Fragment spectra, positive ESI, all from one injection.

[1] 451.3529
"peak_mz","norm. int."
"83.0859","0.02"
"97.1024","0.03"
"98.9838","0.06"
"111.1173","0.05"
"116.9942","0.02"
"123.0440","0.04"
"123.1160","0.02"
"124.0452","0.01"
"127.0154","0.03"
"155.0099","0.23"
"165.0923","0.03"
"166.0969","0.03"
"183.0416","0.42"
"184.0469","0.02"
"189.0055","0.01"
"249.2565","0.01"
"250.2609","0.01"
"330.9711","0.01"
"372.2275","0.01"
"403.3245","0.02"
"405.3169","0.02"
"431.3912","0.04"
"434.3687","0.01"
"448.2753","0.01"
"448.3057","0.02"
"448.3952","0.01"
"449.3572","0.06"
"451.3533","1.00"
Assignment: Composition C29H48NaO2+; not identified further. This ion alone may not settle the call. (p = 0.97). It comes off at 660 s.
Assigned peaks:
  m/z 83.0859 C6H11+
  m/z 123.0440 C7H7O2+
  m/z 127.0154 C7H4NaO+
  m/z 183.0416 C10H8NaO2+
  m/z 451.3533 C29H48NaO2+ precursor

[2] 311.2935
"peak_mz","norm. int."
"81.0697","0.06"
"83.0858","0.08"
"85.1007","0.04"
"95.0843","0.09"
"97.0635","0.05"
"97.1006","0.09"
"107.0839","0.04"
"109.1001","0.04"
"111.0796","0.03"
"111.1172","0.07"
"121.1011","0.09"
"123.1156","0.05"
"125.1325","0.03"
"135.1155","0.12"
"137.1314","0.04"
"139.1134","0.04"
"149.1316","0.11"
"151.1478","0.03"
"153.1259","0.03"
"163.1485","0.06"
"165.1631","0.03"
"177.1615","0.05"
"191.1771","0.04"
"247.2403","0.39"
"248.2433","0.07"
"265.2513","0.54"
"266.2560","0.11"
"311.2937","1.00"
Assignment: Ion C20H39O2+, likely [M+H]+ of C20H38O2; structure open. (p = 0.98). It comes off at 604 s.
Assigned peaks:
  m/z 81.0697 C6H9+
  m/z 83.0858 C6H11+
  m/z 85.1007 C6H13+
  m/z 95.0843 C7H11+
  m/z 97.0635 C6H9O+
  m/z 97.1006 C7H13+
  m/z 109.1001 C8H13+
  m/z 111.0796 C7H11O+
  m/z 111.1172 C8H15+
  m/z 121.1011 C9H13+
  m/z 123.1156 C9H15+
  m/z 125.1325 C9H17+
  m/z 135.1155 C10H15+
  m/z 137.1314 C10H17+
  m/z 149.1316 C11H17+
  m/z 151.1478 C11H19+
  m/z 153.1259 C10H17O+
  m/z 165.1631 C12H21+
  m/z 247.2403 C18H31+ loss of C2H8O2
  m/z 265.2513 C18H33O+ loss of C2H6O
  m/z 311.2937 C20H39O2+ precursor

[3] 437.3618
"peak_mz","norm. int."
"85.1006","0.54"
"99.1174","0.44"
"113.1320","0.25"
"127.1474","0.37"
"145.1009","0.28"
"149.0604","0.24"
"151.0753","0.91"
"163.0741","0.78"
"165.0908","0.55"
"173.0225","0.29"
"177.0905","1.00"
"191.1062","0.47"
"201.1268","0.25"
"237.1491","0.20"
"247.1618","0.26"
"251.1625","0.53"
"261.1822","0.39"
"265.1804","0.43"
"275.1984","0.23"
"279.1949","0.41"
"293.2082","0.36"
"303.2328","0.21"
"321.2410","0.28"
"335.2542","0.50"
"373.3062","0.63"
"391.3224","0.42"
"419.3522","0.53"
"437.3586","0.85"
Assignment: The ion is best explained as C27H49O4+. It comes off at 746 s.
Assigned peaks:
  m/z 85.1006 C6H13+
  m/z 113.1320 C8H17+
  m/z 127.1474 C9H19+
  m/z 145.1009 C11H13+
  m/z 151.0753 C9H11O2+
  m/z 163.0741 C10H11O2+
  m/z 165.0908 C10H13O2+
  m/z 177.0905 C11H13O2+
  m/z 191.1062 C12H15O2+
  m/z 201.1268 C14H17O+
  m/z 251.1625 C15H23O3+
  m/z 279.1949 C17H27O3+
  m/z 321.2410 C20H33O3+
  m/z 437.3586 C27H49O4+ precursor

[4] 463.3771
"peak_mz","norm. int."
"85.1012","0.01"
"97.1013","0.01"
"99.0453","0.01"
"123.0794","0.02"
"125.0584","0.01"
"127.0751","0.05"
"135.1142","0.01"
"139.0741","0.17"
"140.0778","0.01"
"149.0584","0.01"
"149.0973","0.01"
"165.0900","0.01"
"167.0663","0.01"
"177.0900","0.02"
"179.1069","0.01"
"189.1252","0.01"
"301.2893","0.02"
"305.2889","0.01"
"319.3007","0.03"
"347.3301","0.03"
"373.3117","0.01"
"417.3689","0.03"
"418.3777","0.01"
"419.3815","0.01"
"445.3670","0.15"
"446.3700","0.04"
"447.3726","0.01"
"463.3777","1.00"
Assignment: Composition C29H51O4+; not identified further. (p = 0.99). It comes off at 696 s.
Assigned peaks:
  m/z 85.1012 C6H13+
  m/z 97.1013 C7H13+
  m/z 123.0794 C8H11O+
  m/z 125.0584 C7H9O2+
  m/z 127.0751 C7H11O2+
  m/z 139.0741 C8H11O2+
  m/z 149.0584 C9H9O2+
  m/z 165.0900 C10H13O2+
  m/z 177.0900 C11H13O2+
  m/z 347.3301 C24H43O+
  m/z 417.3689 C28H49O2+ loss of CH2O2
  m/z 445.3670 C29H49O3+ loss of H2O
  m/z 463.3777 C29H51O4+ precursor

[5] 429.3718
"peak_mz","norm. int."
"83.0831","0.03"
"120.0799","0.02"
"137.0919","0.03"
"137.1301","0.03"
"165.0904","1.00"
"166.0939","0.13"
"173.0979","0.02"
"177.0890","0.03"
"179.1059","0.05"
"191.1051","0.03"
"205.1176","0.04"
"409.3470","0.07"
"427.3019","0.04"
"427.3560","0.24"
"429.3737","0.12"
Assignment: Composition C29H49O2+; not identified further. (p = 0.96). It comes off at 651 s.
Assigned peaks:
  m/z 165.0904 C10H13O2+
  m/z 179.1059 C11H15O2+
  m/z 429.3737 C29H49O2+ precursor

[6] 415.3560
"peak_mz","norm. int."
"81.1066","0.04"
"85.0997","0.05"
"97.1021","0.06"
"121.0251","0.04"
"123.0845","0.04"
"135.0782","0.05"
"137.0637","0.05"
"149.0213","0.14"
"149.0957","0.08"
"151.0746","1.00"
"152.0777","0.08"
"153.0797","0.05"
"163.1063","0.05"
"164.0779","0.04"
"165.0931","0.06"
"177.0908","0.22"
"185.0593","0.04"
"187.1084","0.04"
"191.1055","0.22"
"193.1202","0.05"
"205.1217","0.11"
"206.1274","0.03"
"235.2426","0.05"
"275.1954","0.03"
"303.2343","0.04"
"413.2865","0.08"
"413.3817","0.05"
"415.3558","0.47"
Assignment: Composition C28H47O2+; not identified further. Class: Prenol lipids. (p = 0.96). It comes off at 724 s.
Chance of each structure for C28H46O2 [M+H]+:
  CC(C)=CCCC(C)CCCC(C)CCCC1(C)CCc2cc(O)c(C)c(C)c2O1, p=12%
  CC(=CCCC(C)CCCC1(C)CCc2cc(O)c(C)c(C)c2O1)CCCC(C)C, p=11%
  CC(=CCCC(C)CCCC1(C)CCc2c(C)c(O)cc(C)c2O1)CCCC(C)C, p=10%
  CC(C)=CCCC(C)CCCC(C)CCCC1(C)CCc2c(C)c(O)cc(C)c2O1, p=9%
  CC(=CCCC1(C)CCc2cc(O)c(C)c(C)c2O1)CCCC(C)CCCC(C)C, p=8%
  other, p=50%
Assigned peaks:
  m/z 149.0957 C10H13O+
  m/z 151.0746 C9H11O2+
  m/z 177.0908 C11H13O2+
  m/z 191.1055 C12H15O2+
  m/z 205.1217 C13H17O2+
  m/z 415.3558 C28H47O2+ precursor

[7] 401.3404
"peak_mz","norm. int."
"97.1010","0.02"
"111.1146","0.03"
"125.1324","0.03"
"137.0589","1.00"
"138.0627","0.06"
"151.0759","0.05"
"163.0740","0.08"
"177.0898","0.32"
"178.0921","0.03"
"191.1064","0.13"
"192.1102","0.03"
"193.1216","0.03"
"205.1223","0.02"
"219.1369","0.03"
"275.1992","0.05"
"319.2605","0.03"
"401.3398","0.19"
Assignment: Composition C27H45O2+; not identified further. Class: Prenol lipids. (p = 0.99). It comes off at 597 s.
Chance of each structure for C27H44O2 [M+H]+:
  CC(=CCCC1(C)CCc2cc(O)cc(C)c2O1)CCCC(C)CCCC(C)C, p=30%
  other, p=70%
Assigned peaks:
  m/z 137.0589 C8H9O2+
  m/z 163.0740 C10H11O2+
  m/z 177.0898 C11H13O2+
  m/z 191.1064 C12H15O2+
  m/z 275.1992 C18H27O2+
  m/z 401.3398 C27H45O2+ precursor

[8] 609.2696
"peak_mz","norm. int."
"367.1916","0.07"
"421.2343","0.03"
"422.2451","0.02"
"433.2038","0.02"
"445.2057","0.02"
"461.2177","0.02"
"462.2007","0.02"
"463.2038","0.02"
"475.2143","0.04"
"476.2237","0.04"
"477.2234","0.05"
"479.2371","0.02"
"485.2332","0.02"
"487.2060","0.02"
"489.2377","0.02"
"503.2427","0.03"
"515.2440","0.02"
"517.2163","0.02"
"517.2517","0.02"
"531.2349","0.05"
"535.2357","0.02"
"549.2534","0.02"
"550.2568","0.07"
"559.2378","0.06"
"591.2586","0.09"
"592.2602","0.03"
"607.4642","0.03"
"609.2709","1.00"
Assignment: Composition C35H37N4O6+; not identified further. (p = 0.93). It comes off at 557 s.
Assigned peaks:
  m/z 367.1916 C26H25NO+•
  m/z 421.2343 C27H33O4+
  m/z 422.2451 C30H32NO+
  m/z 445.2057 C22H29N4O6+
  m/z 462.2007 C26H28N3O5+
  m/z 463.2038 C33H25N3+•
  m/z 479.2371 C27H33N3O5+•
  m/z 487.2060 C28H29N3O5+•
  m/z 489.2377 C29H33N2O5+
  m/z 503.2427 C32H31N4O2+
  m/z 517.2163 C29H31N3O6+•
  m/z 531.2349 C33H31N4O3+ loss of C2H6O3
  m/z 591.2586 C35H35N4O5+ loss of H2O
  m/z 609.2709 C35H37N4O6+ precursor

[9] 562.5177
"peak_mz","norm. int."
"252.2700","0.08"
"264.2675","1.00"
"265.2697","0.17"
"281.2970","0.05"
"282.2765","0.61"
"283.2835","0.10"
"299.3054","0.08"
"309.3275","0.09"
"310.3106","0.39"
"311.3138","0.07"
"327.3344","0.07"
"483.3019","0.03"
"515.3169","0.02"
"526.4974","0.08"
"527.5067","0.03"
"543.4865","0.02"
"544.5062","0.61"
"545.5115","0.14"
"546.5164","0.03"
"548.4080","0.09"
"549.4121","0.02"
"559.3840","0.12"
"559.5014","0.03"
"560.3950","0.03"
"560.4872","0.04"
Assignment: Head-group and chain ions give ceramide: Cer 18:1;O2/18:2, C36H67NO3, [M+H]+. Double-bond positions are not determined. It comes off at 785 s.
Assigned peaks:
  m/z 264.2675 C18H34N+
  m/z 526.4974 C36H64NO+ loss of 2 H2O
  m/z 544.5062 C36H66NO2+ loss of H2O

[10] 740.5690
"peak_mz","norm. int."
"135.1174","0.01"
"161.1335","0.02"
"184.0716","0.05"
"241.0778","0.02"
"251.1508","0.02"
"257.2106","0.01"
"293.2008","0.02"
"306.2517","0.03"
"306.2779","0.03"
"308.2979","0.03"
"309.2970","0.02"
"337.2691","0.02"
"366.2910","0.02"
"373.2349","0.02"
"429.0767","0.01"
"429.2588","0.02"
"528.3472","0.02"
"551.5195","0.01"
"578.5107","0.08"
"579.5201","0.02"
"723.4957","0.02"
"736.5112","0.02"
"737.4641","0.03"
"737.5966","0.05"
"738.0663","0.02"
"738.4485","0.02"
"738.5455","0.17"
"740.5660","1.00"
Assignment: Unassigned. It comes off at 711 s.

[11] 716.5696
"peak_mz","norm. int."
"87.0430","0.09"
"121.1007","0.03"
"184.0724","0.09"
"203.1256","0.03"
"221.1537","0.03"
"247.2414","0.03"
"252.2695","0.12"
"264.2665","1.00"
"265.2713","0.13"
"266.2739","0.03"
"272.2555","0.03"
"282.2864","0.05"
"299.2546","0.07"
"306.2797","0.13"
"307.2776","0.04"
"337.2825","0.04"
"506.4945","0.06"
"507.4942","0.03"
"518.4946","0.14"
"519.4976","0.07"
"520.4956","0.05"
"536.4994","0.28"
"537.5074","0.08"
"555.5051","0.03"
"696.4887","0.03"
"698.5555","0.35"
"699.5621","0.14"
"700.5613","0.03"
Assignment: Ion C40H78NO9+, likely [M+H]+ of C40H77NO9; structure open. (p = 0.94). It comes off at 723 s.
Assigned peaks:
  m/z 87.0430 C4H7O2+
  m/z 264.2665 C18H34N+
  m/z 536.4994 C34H66NO3+
  m/z 698.5555 C40H76NO8+ loss of H2O

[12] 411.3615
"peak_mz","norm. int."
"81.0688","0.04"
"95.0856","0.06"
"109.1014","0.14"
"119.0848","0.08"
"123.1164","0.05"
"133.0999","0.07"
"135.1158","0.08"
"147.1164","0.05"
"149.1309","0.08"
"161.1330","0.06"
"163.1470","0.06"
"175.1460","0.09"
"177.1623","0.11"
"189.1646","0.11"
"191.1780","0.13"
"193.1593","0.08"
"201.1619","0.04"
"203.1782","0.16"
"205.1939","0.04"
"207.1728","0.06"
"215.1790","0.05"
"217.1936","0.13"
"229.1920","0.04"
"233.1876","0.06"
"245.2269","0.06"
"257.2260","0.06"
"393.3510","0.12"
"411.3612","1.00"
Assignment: Composition C29H47O+; not identified further. Class: Prenol lipids. (p = 1.00). It comes off at 565 s.
Assigned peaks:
  m/z 81.0688 C6H9+
  m/z 95.0856 C7H11+
  m/z 109.1014 C8H13+
  m/z 119.0848 C9H11+
  m/z 123.1164 C9H15+
  m/z 133.0999 C10H13+
  m/z 135.1158 C10H15+
  m/z 147.1164 C11H15+
  m/z 149.1309 C11H17+
  m/z 163.1470 C12H19+
  m/z 177.1623 C13H21+
  m/z 191.1780 C14H23+
  m/z 201.1619 C15H21+
  m/z 203.1782 C15H23+
  m/z 205.1939 C15H25+
  m/z 207.1728 C14H23O+
  m/z 215.1790 C16H23+
  m/z 217.1936 C16H25+
  m/z 257.2260 C19H29+
  m/z 393.3510 C29H45+ loss of H2O
  m/z 411.3612 C29H47O+ precursor

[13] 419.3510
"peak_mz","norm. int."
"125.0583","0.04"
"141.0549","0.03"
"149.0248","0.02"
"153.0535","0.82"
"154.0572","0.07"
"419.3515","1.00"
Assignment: Ion C27H47O3+, likely [M+H]+ of C27H46O3; structure open. (p = 0.91). It comes off at 734 s.
Chance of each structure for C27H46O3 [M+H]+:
  CCCCCCCCCCCCCCCCCCCCC1=CC(=O)C=C(OC)C1=O (in silico), p=8%
  COc1c(O)cc(O)cc1CCC(C)CCCC(C)CCCC(C)CCC=C(C)C, p=4%
  other, p=88%
Assigned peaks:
  m/z 125.0583 C7H9O2+
  m/z 153.0535 C8H9O3+
  m/z 419.3515 C27H47O3+ precursor

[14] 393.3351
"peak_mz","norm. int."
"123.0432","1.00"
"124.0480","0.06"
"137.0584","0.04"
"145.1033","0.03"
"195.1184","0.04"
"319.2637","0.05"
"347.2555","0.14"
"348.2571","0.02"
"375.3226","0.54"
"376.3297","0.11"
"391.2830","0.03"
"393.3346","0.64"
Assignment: Ion C25H45O3+, likely [M+H]+ of C25H44O3; structure open. (p = 0.91). It comes off at 562 s.
Assigned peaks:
  m/z 123.0432 C7H7O2+
  m/z 375.3226 C25H43O2+ loss of H2O
  m/z 393.3346 C25H45O3+ precursor

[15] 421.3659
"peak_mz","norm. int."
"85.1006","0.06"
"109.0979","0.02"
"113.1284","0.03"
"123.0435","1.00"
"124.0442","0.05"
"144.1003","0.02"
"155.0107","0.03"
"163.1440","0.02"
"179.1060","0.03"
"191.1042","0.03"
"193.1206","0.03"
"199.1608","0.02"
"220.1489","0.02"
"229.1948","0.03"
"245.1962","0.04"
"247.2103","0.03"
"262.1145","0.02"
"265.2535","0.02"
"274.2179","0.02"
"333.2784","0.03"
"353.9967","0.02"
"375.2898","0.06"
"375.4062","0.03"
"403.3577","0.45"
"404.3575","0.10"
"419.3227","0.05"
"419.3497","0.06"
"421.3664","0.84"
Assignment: Ion C27H49O3+, likely [M+H]+ of C27H48O3; structure open. (p = 0.93). It comes off at 617 s.
Assigned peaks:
  m/z 85.1006 C6H13+
  m/z 123.0435 C7H7O2+
  m/z 421.3664 C27H49O3+ precursor

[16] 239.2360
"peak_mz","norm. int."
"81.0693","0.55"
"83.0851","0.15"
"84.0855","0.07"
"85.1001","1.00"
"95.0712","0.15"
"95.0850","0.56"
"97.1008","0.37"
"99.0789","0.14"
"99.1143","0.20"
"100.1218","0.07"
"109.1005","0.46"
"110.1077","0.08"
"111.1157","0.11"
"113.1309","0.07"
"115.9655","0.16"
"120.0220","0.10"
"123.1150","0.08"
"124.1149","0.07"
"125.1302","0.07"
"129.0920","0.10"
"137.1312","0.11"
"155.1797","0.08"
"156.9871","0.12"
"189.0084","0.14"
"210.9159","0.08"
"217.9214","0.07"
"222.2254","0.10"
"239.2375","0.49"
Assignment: Composition C16H31O+; not identified further. Possibly formed in the source. (p = 1.00). It comes off at 601 s.
Assigned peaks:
  m/z 81.0693 C6H9+
  m/z 83.0851 C6H11+
  m/z 85.1001 C6H13+
  m/z 95.0850 C7H11+
  m/z 97.1008 C7H13+
  m/z 109.1005 C8H13+
  m/z 111.1157 C8H15+
  m/z 137.1312 C10H17+
  m/z 239.2375 C16H31O+ precursor

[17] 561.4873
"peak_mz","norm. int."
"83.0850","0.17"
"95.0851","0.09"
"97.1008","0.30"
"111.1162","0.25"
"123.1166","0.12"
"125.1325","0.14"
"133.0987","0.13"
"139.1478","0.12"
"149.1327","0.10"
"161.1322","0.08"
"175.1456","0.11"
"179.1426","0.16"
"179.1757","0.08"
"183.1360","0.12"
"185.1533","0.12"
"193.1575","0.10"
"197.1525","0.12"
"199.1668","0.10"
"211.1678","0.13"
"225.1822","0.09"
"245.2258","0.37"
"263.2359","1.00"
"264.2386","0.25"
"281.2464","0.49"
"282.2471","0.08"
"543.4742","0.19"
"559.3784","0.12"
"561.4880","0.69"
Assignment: Composition C36H65O4+; not identified further. (p = 1.00). It comes off at 570 s.
Assigned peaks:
  m/z 83.0850 C6H11+
  m/z 95.0851 C7H11+
  m/z 97.1008 C7H13+
  m/z 111.1162 C8H15+
  m/z 123.1166 C9H15+
  m/z 125.1325 C9H17+
  m/z 139.1478 C10H19+
  m/z 149.1327 C11H17+
  m/z 161.1322 C12H17+
  m/z 179.1426 C12H19O+
  m/z 185.1533 C11H21O2+
  m/z 193.1575 C13H21O+
  m/z 197.1525 C12H21O2+
  m/z 211.1678 C13H23O2+
  m/z 245.2258 C18H29+
  m/z 263.2359 C18H31O+
  m/z 281.2464 C18H33O2+
  m/z 543.4742 C36H63O3+ loss of H2O
  m/z 561.4880 C36H65O4+ precursor

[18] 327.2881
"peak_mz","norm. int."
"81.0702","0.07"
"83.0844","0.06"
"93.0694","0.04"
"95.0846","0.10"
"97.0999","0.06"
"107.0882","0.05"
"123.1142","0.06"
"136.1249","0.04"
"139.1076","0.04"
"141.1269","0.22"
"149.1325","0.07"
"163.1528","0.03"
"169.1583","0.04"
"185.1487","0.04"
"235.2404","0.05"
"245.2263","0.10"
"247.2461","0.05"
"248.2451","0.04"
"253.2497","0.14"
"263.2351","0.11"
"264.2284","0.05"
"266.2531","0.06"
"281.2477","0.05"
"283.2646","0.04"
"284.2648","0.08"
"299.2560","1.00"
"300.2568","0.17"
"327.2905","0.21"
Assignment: Ion C20H39O3+, likely [M+H]+ of C20H38O3; structure open. (p = 0.94). It comes off at 620 s.
Chance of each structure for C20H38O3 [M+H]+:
  ethyl 10-oxooctadecanoate, CCCCCCCCC(=O)CCCCCCCCC(=O)OCC, p=25%
  other, p=75%
Assigned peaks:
  m/z 81.0702 C6H9+
  m/z 83.0844 C6H11+
  m/z 95.0846 C7H11+
  m/z 97.0999 C7H13+
  m/z 141.1269 C9H17O+
  m/z 149.1325 C11H17+
  m/z 169.1583 C11H21O+
  m/z 235.2404 C17H31+ loss of C3H8O3
  m/z 263.2351 C18H31O+ loss of C2H8O2
  m/z 299.2560 C18H35O3+ loss of C2H4
  m/z 327.2905 C20H39O3+ precursor

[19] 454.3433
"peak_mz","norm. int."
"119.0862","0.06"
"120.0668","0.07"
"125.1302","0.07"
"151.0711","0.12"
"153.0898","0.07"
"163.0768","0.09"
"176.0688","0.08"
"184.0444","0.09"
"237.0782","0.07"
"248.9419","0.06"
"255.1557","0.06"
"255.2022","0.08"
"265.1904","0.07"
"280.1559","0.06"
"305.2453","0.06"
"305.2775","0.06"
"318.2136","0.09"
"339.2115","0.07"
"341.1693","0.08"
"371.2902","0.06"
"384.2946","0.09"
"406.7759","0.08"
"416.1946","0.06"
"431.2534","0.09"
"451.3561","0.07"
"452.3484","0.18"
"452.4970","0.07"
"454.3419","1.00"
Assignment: Not annotated. It comes off at 625 s.

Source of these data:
Species: Mus musculus
Instrument: maXis
Treatment: poly I:C, no Streptococcus
Material: feces
Project: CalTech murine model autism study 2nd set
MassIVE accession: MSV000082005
